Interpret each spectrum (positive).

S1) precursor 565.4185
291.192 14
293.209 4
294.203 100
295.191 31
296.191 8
Ion formula C30H58N2NaO6+; adduct and structure open. This ion alone may not settle the call. (p = 0.97). Elutes at 5.8 min.
Fragment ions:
- 295.191: C17H27O4+
- 294.203: C15H29NNaO3+

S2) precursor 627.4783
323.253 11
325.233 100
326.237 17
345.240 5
Ion formula C34H68NaO8+; adduct and structure open. Likely class: Glycerolipids. (p = 0.99). Elutes at 6.6 min.
Fragment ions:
- 325.233: C17H34NaO4+
- 323.253: C18H36NaO3+

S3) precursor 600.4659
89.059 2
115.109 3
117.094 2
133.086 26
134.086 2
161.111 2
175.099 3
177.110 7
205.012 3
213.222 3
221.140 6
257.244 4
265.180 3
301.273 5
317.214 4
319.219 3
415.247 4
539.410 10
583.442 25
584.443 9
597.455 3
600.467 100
Ion formula C30H66NO10+; adduct and structure open. Likely class: Organooxygen compounds. (p = 0.97). Elutes at 6.7 min.
Fragment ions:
- 600.467: C30H66NO10+ precursor
- 583.442: C30H63O10+ loss of NH3
- 539.410: C28H59O9+ loss of C2H7NO
- 301.273: C18H37O3+
- 265.180: C16H25O3+
- 213.222: C14H29O+
- 177.110: C8H17O4+
- 133.086: C6H13O3+
- 89.059: C4H9O2+

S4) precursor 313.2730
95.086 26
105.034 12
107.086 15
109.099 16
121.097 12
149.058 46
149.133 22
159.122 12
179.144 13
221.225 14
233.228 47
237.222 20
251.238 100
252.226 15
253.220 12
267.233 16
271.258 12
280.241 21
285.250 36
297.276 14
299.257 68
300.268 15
Ion formula C19H37O3+; adduct and structure open. (p = 0.93). Elutes at 7.6 min.
Fragment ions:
- 299.257: C18H35O3+ loss of CH2
- 267.233: C17H31O2+ loss of C2H6O
- 251.238: C17H31O+ loss of C2H6O2
- 237.222: C16H29O+ loss of C3H8O2
- 233.228: C17H29+ loss of C2H8O3
- 221.225: C16H29+ loss of C3H8O3
- 149.133: C11H17+ loss of C8H20O3
- 107.086: C8H11+
- 95.086: C7H11+

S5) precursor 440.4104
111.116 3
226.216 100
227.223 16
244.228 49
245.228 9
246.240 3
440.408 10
Likely formula C27H53NO3 ([M+H]+, ion C27H54NO3+). Likely class: Fatty Acyls. (p = 0.96). Elutes at 8.9 min.
Fragment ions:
- 440.408: C27H54NO3+ precursor
- 244.228: C14H30NO2+ loss of C13H24O
- 226.216: C14H28NO+
Possible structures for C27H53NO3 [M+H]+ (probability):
- CCCCCCCCCCCCC(=O)NCCCCCCCCCCCCCC(=O)O (in silico) 0.07
- CCCCCCCCCCCCC(=O)OCCNC(=O)CCCCCCCCCCC (in silico) 0.05
- other 0.88

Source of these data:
Sample origin: Homo sapiens
Acquired on: maXis
Preparation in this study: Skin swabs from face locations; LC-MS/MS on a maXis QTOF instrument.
This injection: time: end of washout, week 4; treatment: no cleanser (washout, water only); material: facial skin swab
Dataset: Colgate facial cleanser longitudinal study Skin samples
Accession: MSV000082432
